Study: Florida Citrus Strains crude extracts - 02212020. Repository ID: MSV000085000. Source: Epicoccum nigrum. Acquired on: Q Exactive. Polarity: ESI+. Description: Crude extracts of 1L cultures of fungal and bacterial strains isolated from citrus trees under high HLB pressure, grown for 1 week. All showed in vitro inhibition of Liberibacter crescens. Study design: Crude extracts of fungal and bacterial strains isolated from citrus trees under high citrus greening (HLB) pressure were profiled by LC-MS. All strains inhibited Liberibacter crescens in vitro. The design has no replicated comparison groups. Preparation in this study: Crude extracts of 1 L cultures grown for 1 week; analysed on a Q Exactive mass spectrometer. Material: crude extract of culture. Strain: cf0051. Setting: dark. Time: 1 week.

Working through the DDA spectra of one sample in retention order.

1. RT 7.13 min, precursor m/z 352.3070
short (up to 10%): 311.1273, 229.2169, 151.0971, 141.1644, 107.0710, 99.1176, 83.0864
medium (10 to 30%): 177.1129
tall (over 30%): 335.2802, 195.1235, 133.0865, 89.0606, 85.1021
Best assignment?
C18H42NO5+; most likely C18H38O5 as [M+NH4]+. No structure assigned. (p = 0.99).
Peak formulas, by exact mass: 335.2802 = C18H39O5+ (NH3 lost); 195.1235 = C8H19O5+; 151.0971 = C6H15O4+; 107.0710 = C4H11O3+; 85.1021 = C6H13+; 83.0864 = C6H11+
Chance of each structure for C18H38O5 [M+NH4]+: 0.37 2-[2-[2-(2-decoxyethoxy)ethoxy]ethoxy]ethanol, CCCCCCCCCCOCCOCCOCCOCCO; 0.05 2-[2-[2-[2-(8-methylnonoxy)ethoxy]ethoxy]ethoxy]ethanol, CC(C)CCCCCCCOCCOCCOCCOCCO; 0.58 none of these

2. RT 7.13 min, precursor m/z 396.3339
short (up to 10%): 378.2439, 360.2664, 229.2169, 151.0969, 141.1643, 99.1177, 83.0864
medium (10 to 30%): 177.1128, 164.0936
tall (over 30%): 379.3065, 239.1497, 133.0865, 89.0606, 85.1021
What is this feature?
C20H46NO6+; most likely C20H42O6 as [M+NH4]+. No structure assigned. (p = 0.95).
Peak formulas, by exact mass: 379.3065 = C20H43O6+ (NH3 lost); 239.1497 = C10H23O6+; 177.1128 = C8H17O4+; 164.0936 = C6H14NO4+; 151.0969 = C6H15O4+; 141.1643 = C10H21+; 133.0865 = C6H13O3+; 99.1177 = C7H15+; 89.0606 = C4H9O2+; 85.1021 = C6H13+; 83.0864 = C6H11+
Chance of each structure for C20H42O6 [M+NH4]+: 0.52 2-[2-[2-[2-(2-decoxyethoxy)ethoxy]ethoxy]ethoxy]ethanol, CCCCCCCCCCOCCOCCOCCOCCOCCO; 0.06 CCCCC(C)CCCCOCCOCCOCCOCCOCCO; 0.05 CCCCCCC(C)CCOCCOCCOCCOCCOCCO; 0.04 CC(C)CCCCCCCOCCOCCOCCOCCOCCO; 0.04 CCCCCC(C)CCCOCCOCCOCCOCCOCCO; 0.29 none of these

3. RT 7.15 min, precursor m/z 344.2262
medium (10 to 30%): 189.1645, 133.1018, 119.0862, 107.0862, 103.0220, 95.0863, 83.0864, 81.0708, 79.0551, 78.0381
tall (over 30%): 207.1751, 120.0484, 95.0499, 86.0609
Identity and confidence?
C18H34NO3S+; most likely C18H33NO3S as [M+H]+. No structure assigned. (p = 0.76).
Peak formulas, by exact mass: 207.1751 = C14H23O+; 189.1645 = C14H21+; 133.1018 = C10H13+; 120.0484 = C4H10NOS+; 119.0862 = C9H11+; 107.0862 = C8H11+; 103.0220 = C4H7OS+; 95.0863 = C7H11+; 95.0499 = C6H7O+; 86.0609 = C4H8NO+; 83.0864 = C6H11+; 81.0708 = C6H9+; 79.0551 = C6H7+; 78.0381 = C2H8NS+

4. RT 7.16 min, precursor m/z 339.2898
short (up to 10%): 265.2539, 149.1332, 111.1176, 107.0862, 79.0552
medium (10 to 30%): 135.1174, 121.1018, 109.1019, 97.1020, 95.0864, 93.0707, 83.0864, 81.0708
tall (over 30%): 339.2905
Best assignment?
Composition C21H39O3+; not identified further. (p = 1.00).
Peak formulas, by exact mass: 339.2905 = precursor; 265.2539 = C18H33O+ (C3H6O2 lost); 149.1332 = C11H17+; 135.1174 = C10H15+; 121.1018 = C9H13+; 111.1176 = C8H15+; 109.1019 = C8H13+; 107.0862 = C8H11+; 97.1020 = C7H13+; 95.0864 = C7H11+; 93.0707 = C7H9+; 83.0864 = C6H11+; 81.0708 = C6H9+; 79.0552 = C6H7+

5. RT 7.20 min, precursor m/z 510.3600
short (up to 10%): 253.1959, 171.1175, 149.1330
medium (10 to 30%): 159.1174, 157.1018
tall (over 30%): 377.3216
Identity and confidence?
Best ion formula, uncertain: C32H48NO4+. (p = 0.88).
Peak formulas, by exact mass: 377.3216 = C28H41+; 171.1175 = C13H15+; 159.1174 = C12H15+; 157.1018 = C12H13+

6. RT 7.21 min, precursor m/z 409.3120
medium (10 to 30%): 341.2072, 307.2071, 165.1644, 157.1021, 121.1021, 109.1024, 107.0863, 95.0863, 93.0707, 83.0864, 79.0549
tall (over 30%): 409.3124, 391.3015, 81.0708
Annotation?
Composition C28H41O2+; not identified further. (p = 0.95).
Peak formulas, by exact mass: 409.3124 = precursor; 391.3015 = C28H39O+ (H2O lost); 307.2071 = C22H27O+; 165.1644 = C12H21+; 157.1021 = C12H13+; 121.1021 = C9H13+; 109.1024 = C8H13+; 107.0863 = C8H11+; 95.0863 = C7H11+; 93.0707 = C7H9+; 83.0864 = C6H11+; 81.0708 = C6H9+; 79.0549 = C6H7+

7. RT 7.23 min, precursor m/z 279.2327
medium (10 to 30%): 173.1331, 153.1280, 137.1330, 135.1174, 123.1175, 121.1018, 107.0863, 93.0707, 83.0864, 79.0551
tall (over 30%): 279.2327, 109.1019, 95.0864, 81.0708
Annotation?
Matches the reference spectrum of FA 18:3: C18H30O2, ion [M+H]+.
Peak formulas, by exact mass: 279.2327 = precursor; 137.1330 = C10H17+; 135.1174 = C10H15+; 123.1175 = C9H15+; 121.1018 = C9H13+; 109.1019 = C8H13+; 107.0863 = C8H11+; 95.0864 = C7H11+; 93.0707 = C7H9+; 83.0864 = C6H11+; 81.0708 = C6H9+; 79.0551 = C6H7+

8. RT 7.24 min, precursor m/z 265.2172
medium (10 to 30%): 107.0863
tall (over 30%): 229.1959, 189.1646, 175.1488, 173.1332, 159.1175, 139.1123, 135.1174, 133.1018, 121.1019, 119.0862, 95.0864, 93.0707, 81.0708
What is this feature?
Composition C17H29O2+; not identified further. (p = 0.99).
Peak formulas, by exact mass: 229.1959 = C17H25+ (2 H2O lost); 189.1646 = C14H21+ (C3H8O2 lost); 175.1488 = C13H19+ (C4H10O2 lost); 139.1123 = C9H15O+; 135.1174 = C10H15+; 133.1018 = C10H13+; 121.1019 = C9H13+; 119.0862 = C9H11+; 107.0863 = C8H11+; 95.0864 = C7H11+; 93.0707 = C7H9+; 81.0708 = C6H9+

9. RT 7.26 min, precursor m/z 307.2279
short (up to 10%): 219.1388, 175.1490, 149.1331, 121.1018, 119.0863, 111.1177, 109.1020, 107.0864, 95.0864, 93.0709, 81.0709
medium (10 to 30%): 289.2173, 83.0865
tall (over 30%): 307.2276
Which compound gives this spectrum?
Composition C19H31O3+; not identified further. (p = 1.00).
Peak formulas, by exact mass: 307.2276 = precursor; 289.2173 = C19H29O2+ (H2O lost); 219.1388 = C14H19O2+ (C5H12O lost); 175.1490 = C13H19+; 149.1331 = C11H17+; 121.1018 = C9H13+; 119.0863 = C9H11+; 111.1177 = C8H15+; 109.1020 = C8H13+; 107.0864 = C8H11+; 95.0864 = C7H11+; 93.0709 = C7H9+; 83.0865 = C6H11+; 81.0709 = C6H9+

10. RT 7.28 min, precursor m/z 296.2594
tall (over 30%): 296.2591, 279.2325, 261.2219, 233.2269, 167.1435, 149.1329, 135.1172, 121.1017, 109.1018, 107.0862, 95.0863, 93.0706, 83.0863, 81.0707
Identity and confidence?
Composition C18H34NO2+; not identified further. (p = 0.98).
Peak formulas, by exact mass: 296.2591 = precursor; 279.2325 = C18H31O2+ (NH3 lost); 261.2219 = C18H29O+ (H2O + NH3 lost); 233.2269 = C17H29+ (CH5NO2 lost); 167.1435 = C11H19O+; 149.1329 = C11H17+; 135.1172 = C10H15+; 121.1017 = C9H13+; 109.1018 = C8H13+; 107.0862 = C8H11+; 95.0863 = C7H11+; 93.0706 = C7H9+; 83.0863 = C6H11+; 81.0707 = C6H9+

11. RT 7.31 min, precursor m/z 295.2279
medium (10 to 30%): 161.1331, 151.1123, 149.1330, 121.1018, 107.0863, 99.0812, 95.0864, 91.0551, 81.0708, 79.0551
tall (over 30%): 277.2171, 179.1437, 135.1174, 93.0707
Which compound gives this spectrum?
FA 18:3;O, C18H30O3, [M+H]+ (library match).
Peak formulas, by exact mass: 277.2171 = C18H29O2+ (H2O lost); 179.1437 = C12H19O+; 161.1331 = C12H17+; 151.1123 = C10H15O+; 149.1330 = C11H17+; 135.1174 = C10H15+; 121.1018 = C9H13+; 107.0863 = C8H11+; 99.0812 = C6H11O+; 95.0864 = C7H11+; 93.0707 = C7H9+; 91.0551 = C7H7+; 81.0708 = C6H9+; 79.0551 = C6H7+

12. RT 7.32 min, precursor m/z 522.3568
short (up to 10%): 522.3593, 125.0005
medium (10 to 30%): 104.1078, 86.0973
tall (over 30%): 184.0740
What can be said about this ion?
[M+H]+ of LPC 18:1, C26H52NO7P (rule-based lipid annotation). The chain is known only by its carbons and double bonds.
Peak formulas, by exact mass: 522.3593 = precursor; 184.0740 = C5H15NO4P+; 125.0005 = C2H6O4P+; 104.1078 = C5H14NO+; 86.0973 = C5H12N+

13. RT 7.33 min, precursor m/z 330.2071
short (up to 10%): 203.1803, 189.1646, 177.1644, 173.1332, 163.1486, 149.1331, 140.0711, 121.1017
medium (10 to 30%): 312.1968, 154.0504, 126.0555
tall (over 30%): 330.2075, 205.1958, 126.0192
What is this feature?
Best ion formula, uncertain: C20H28NO3+. (p = 0.87).
Peak formulas, by exact mass: 330.2075 = precursor; 312.1968 = C20H26NO2+ (H2O lost); 205.1958 = C15H25+; 203.1803 = C15H23+; 189.1646 = C14H21+; 177.1644 = C13H21+; 173.1332 = C13H17+; 163.1486 = C12H19+; 154.0504 = C7H8NO3+; 149.1331 = C11H17+; 140.0711 = C7H10NO2+; 126.0555 = C6H8NO2+; 126.0192 = C5H4NO3+; 121.1017 = C9H13+

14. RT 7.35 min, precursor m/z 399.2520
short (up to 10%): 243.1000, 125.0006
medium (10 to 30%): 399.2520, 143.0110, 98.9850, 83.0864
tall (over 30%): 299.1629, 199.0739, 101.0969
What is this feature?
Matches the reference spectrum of Tri(butoxyethyl)phosphate. Formula C18H39O7P, ion [M+H]+, structure CCCCOCCOP(=O)(OCCOCCCC)OCCOCCCC.
Peak formulas, by exact mass: 399.2520 = precursor; 299.1629 = C12H28O6P+; 243.1000 = C8H20O6P+; 199.0739 = C6H16O5P+; 143.0110 = C2H8O5P+; 125.0006 = C2H6O4P+; 101.0969 = C6H13O+; 98.9850 = H4O4P+; 83.0864 = C6H11+

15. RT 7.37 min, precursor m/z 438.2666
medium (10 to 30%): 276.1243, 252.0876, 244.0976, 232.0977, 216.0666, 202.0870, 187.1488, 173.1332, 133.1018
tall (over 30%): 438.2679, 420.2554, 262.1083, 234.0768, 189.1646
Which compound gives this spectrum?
Best ion formula, uncertain: C27H36NO4+. Another ion of the same compound would help confirm this. (p = 0.58).
Peak formulas, by exact mass: 438.2679 = precursor; 420.2554 = C27H34NO3+ (H2O lost); 276.1243 = C15H18NO4+; 262.1083 = C14H16NO4+; 244.0976 = C14H14NO3+; 234.0768 = C12H12NO4+; 232.0977 = C13H14NO3+; 216.0666 = C12H10NO3+; 202.0870 = C12H12NO2+; 189.1646 = C14H21+; 187.1488 = C14H19+; 173.1332 = C13H17+; 133.1018 = C10H13+

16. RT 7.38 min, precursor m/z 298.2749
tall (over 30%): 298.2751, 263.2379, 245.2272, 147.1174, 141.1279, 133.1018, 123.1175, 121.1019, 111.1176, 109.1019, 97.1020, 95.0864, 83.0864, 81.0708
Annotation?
Composition C18H36NO2+; not identified further. (p = 1.00).
Peak formulas, by exact mass: 298.2751 = precursor; 263.2379 = C18H31O+ (H2O + NH3 lost); 245.2272 = C18H29+ (2 H2O + NH3 lost); 147.1174 = C11H15+; 141.1279 = C9H17O+; 133.1018 = C10H13+; 123.1175 = C9H15+; 121.1019 = C9H13+; 111.1176 = C8H15+; 109.1019 = C8H13+; 97.1020 = C7H13+; 95.0864 = C7H11+; 83.0864 = C6H11+; 81.0708 = C6H9+

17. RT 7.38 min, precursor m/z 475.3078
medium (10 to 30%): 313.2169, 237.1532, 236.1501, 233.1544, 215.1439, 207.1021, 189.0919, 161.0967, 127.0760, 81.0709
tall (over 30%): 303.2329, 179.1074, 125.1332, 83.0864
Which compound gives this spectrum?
Composition C28H43O6+; not identified further. Class: Prenol lipids. (p = 0.94).
Peak formulas, by exact mass: 313.2169 = C21H29O2+; 303.2329 = C20H31O2+; 233.1544 = C15H21O2+; 215.1439 = C15H19O+; 207.1021 = C12H15O3+; 189.0919 = C12H13O2+; 179.1074 = C11H15O2+; 161.0967 = C11H13O+; 127.0760 = C7H11O2+; 125.1332 = C9H17+; 83.0864 = C6H11+; 81.0709 = C6H9+

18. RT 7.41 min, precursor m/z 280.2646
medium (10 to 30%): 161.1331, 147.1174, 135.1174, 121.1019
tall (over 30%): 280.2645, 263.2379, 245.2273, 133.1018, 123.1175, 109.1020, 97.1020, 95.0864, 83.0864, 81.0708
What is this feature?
Composition C18H34NO+; not identified further. Class: Fatty Acyls. (p = 0.99).
Peak formulas, by exact mass: 280.2645 = precursor; 263.2379 = C18H31O+ (NH3 lost); 245.2273 = C18H29+ (H2O + NH3 lost); 147.1174 = C11H15+; 135.1174 = C10H15+; 133.1018 = C10H13+; 123.1175 = C9H15+; 121.1019 = C9H13+; 109.1020 = C8H13+; 97.1020 = C7H13+; 95.0864 = C7H11+; 83.0864 = C6H11+; 81.0708 = C6H9+

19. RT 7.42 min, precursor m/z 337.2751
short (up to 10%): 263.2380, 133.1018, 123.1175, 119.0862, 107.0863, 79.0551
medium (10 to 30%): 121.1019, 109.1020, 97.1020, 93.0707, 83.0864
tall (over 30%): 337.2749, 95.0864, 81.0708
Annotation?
Composition C21H37O3+; not identified further. (p = 1.00).
Peak formulas, by exact mass: 337.2749 = precursor; 263.2380 = C18H31O+ (C3H6O2 lost); 133.1018 = C10H13+; 123.1175 = C9H15+; 121.1019 = C9H13+; 119.0862 = C9H11+; 109.1020 = C8H13+; 107.0863 = C8H11+; 97.1020 = C7H13+; 95.0864 = C7H11+; 93.0707 = C7H9+; 83.0864 = C6H11+; 81.0708 = C6H9+; 79.0551 = C6H7+

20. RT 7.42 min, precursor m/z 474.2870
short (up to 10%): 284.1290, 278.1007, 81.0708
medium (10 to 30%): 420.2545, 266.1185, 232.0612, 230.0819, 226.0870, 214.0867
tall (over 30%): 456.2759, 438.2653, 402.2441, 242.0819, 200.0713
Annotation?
Composition C27H40NO6+; not identified further. (p = 1.00).
Peak formulas, by exact mass: 456.2759 = C27H38NO5+ (H2O lost); 438.2653 = C27H36NO4+ (2 H2O lost); 420.2545 = C27H34NO3+ (3 H2O lost); 402.2441 = C27H32NO2+ (H8O4 lost); 284.1290 = C17H18NO3+; 242.0819 = C14H12NO3+; 232.0612 = C12H10NO4+; 230.0819 = C13H12NO3+; 226.0870 = C14H12NO2+; 214.0867 = C13H12NO2+; 200.0713 = C12H10NO2+; 81.0708 = C6H9+

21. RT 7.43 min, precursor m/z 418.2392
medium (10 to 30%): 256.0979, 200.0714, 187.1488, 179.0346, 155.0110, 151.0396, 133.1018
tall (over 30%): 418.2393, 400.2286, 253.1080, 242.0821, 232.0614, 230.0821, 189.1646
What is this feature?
Composition C27H32NO3+; not identified further. (p = 0.95).
Peak formulas, by exact mass: 418.2393 = precursor; 400.2286 = C27H30NO2+ (H2O lost); 256.0979 = C15H14NO3+; 242.0821 = C14H12NO3+; 230.0821 = C13H12NO3+; 200.0714 = C12H10NO2+; 189.1646 = C14H21+; 187.1488 = C14H19+; 151.0396 = C8H7O3+; 133.1018 = C10H13+

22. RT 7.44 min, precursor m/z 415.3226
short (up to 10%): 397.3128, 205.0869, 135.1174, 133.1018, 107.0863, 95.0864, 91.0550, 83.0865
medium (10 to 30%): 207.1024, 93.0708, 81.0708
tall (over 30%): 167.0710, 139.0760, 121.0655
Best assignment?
Composition C27H43O3+; not identified further. (p = 1.00).
Peak formulas, by exact mass: 397.3128 = C27H41O2+ (H2O lost); 207.1024 = C12H15O3+; 205.0869 = C12H13O3+; 167.0710 = C9H11O3+; 139.0760 = C8H11O2+; 135.1174 = C10H15+; 133.1018 = C10H13+; 121.0655 = C8H9O+; 107.0863 = C8H11+; 95.0864 = C7H11+; 93.0708 = C7H9+; 91.0550 = C7H7+; 83.0865 = C6H11+; 81.0708 = C6H9+

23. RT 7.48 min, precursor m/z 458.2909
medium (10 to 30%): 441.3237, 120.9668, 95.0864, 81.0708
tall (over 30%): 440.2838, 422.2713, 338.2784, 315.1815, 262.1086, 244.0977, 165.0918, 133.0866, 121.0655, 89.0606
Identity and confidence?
Composition C27H40NO5+; not identified further. (p = 0.93).
Peak formulas, by exact mass: 422.2713 = C27H36NO3+ (2 H2O lost); 262.1086 = C14H16NO4+; 244.0977 = C14H14NO3+; 165.0918 = C10H13O2+; 121.0655 = C8H9O+; 95.0864 = C7H11+; 81.0708 = C6H9+

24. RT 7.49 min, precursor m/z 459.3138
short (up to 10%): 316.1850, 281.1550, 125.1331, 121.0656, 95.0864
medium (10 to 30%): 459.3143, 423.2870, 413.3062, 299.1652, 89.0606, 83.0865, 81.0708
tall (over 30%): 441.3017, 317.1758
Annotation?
Composition C28H43O5+; not identified further. (p = 1.00).
Peak formulas, by exact mass: 459.3143 = precursor; 441.3017 = C28H41O4+ (H2O lost); 413.3062 = C27H41O3+ (CH2O2 lost); 317.1758 = C19H25O4+; 299.1652 = C19H23O3+; 125.1331 = C9H17+; 121.0656 = C8H9O+; 95.0864 = C7H11+; 83.0865 = C6H11+; 81.0708 = C6H9+

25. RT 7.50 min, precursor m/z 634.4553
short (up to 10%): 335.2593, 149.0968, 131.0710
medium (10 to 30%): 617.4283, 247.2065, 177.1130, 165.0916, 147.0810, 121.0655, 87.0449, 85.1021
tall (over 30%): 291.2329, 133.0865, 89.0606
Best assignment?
Putatively Nonoxynol-9 (C33H60O10, [M+NH4]+): CCCCCCCCCc1ccc(OCCOCCOCCOCCOCCOCCOCCOCCOCCO)cc1.
Peak formulas, by exact mass: 617.4283 = C33H61O10+ (NH3 lost); 335.2593 = C21H35O3+; 291.2329 = C19H31O2+; 247.2065 = C17H27O+; 177.1130 = C8H17O4+; 165.0916 = C10H13O2+; 149.0968 = C10H13O+; 147.0810 = C10H11O+; 133.0865 = C6H13O3+; 131.0710 = C6H11O3+; 121.0655 = C8H9O+; 89.0606 = C4H9O2+; 87.0449 = C4H7O2+; 85.1021 = C6H13+

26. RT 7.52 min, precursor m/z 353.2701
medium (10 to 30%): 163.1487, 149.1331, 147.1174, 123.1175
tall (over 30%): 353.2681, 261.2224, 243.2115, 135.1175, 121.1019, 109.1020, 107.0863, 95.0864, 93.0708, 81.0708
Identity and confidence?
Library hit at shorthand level: MG 18:3 | C21H36O4 | [M+H]+. Double-bond position and branching are not determined.
Peak formulas, by exact mass: 353.2681 = precursor; 261.2224 = C18H29O+ (C3H8O3 lost); 243.2115 = C18H27+; 163.1487 = C12H19+; 149.1331 = C11H17+; 147.1174 = C11H15+; 135.1175 = C10H15+; 123.1175 = C9H15+; 121.1019 = C9H13+; 109.1020 = C8H13+; 107.0863 = C8H11+; 95.0864 = C7H11+; 93.0708 = C7H9+; 81.0708 = C6H9+

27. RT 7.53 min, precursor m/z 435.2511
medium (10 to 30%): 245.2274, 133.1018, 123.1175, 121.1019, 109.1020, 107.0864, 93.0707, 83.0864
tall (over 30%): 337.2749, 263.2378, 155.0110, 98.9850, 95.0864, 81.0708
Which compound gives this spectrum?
C21H40O7P+; most likely C21H39O7P as [M+H]+. No structure assigned. (p = 0.93).
Peak formulas, by exact mass: 337.2749 = C21H37O3+ (H3PO4 lost); 263.2378 = C18H31O+; 245.2274 = C18H29+; 155.0110 = C3H8O5P+; 133.1018 = C10H13+; 123.1175 = C9H15+; 121.1019 = C9H13+; 109.1020 = C8H13+; 107.0864 = C8H11+; 98.9850 = H4O4P+; 95.0864 = C7H11+; 93.0707 = C7H9+; 83.0864 = C6H11+; 81.0708 = C6H9+

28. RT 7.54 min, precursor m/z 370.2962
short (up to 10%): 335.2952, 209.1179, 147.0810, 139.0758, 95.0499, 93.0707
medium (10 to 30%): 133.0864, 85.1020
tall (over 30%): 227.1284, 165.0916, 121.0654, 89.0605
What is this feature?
C21H40NO4+; most likely C21H36O4 as [M+NH4]+. No structure assigned. (p = 0.99).
Peak formulas, by exact mass: 227.1284 = C12H19O4+; 165.0916 = C10H13O2+; 147.0810 = C10H11O+; 139.0758 = C8H11O2+; 121.0654 = C8H9O+; 95.0499 = C6H7O+; 93.0707 = C7H9+; 85.1020 = C6H13+
Chance of each structure for C21H36O4 [M+NH4]+: 0.29 CCCCCCC(C)(C)c1ccc(OCCOCCOCCO)cc1; 0.71 none of these

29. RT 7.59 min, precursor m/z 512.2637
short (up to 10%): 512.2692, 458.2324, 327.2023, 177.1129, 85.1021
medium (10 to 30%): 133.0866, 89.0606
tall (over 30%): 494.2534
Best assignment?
C27H39NNaO7+; most likely C27H39NO7 as [M+Na]+. No structure assigned. Another ion of the same compound would help confirm this. (p = 0.91).
Peak formulas, by exact mass: 512.2692 = precursor; 494.2534 = C27H37NNaO6+ (H2O lost)

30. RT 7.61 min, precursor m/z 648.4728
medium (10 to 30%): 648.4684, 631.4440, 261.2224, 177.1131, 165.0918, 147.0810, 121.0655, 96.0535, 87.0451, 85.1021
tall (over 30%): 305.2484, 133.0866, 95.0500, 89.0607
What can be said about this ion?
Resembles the [M+NH4]+ spectrum of Nonoxynol-9 (CCCCCCCCCc1ccc(OCCOCCOCCOCCOCCOCCOCCOCCOCCO)cc1, m/z 634.4525); the precursor differs by +CH2. Ion C34H66NO10+, neutral C34H62O10. Most simply one more CH2 (methylated form or homolog), position undetermined. The link is tentative.
Peak formulas, by exact mass: 648.4684 = precursor; 631.4440 = C34H63O10+ (NH3 lost); 305.2484 = C20H33O2+; 261.2224 = C18H29O+; 165.0918 = C10H13O2+; 147.0810 = C10H11O+; 121.0655 = C8H9O+; 95.0500 = C6H7O+; 87.0451 = C4H7O2+; 85.1021 = C6H13+

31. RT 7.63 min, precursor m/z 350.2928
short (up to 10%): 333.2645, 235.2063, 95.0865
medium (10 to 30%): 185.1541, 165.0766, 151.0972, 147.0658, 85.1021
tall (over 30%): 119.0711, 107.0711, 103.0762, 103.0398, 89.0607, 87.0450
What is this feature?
C18H40NO5+; most likely C18H36O5 as [M+NH4]+. No structure assigned. (p = 0.97).
Peak formulas, by exact mass: 333.2645 = C18H37O5+ (NH3 lost); 235.2063 = C16H27O+; 185.1541 = C11H21O2+; 165.0766 = C6H13O5+; 151.0972 = C6H15O4+; 147.0658 = C6H11O4+; 119.0711 = C5H11O3+; 107.0711 = C4H11O3+; 103.0762 = C5H11O2+; 103.0398 = C4H7O3+; 95.0865 = C7H11+; 87.0450 = C4H7O2+; 85.1021 = C6H13+

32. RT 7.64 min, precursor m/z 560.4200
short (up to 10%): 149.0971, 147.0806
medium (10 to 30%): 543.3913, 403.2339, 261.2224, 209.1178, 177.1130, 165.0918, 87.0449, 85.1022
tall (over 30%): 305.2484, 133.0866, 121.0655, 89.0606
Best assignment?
C30H58NO8+; most likely C30H54O8 as [M+NH4]+. No structure assigned. (p = 0.98).
Peak formulas, by exact mass: 543.3913 = C30H55O8+ (NH3 lost); 403.2339 = C20H35O8+; 305.2484 = C20H33O2+; 261.2224 = C18H29O+; 209.1178 = C12H17O3+; 165.0918 = C10H13O2+; 149.0971 = C10H13O+; 147.0806 = C10H11O+; 121.0655 = C8H9O+; 87.0449 = C4H7O2+; 85.1022 = C6H13+

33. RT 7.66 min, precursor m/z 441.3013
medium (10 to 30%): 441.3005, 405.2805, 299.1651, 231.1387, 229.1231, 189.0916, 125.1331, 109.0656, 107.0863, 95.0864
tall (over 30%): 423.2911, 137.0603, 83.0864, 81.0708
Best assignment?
Composition C28H41O4+; not identified further. (p = 0.99).
Peak formulas, by exact mass: 441.3005 = precursor; 423.2911 = C28H39O3+ (H2O lost); 405.2805 = C28H37O2+ (2 H2O lost); 299.1651 = C19H23O3+; 231.1387 = C15H19O2+; 229.1231 = C15H17O2+; 189.0916 = C12H13O2+; 137.0603 = C8H9O2+; 125.1331 = C9H17+; 109.0656 = C7H9O+; 107.0863 = C8H11+; 95.0864 = C7H11+; 83.0864 = C6H11+; 81.0708 = C6H9+
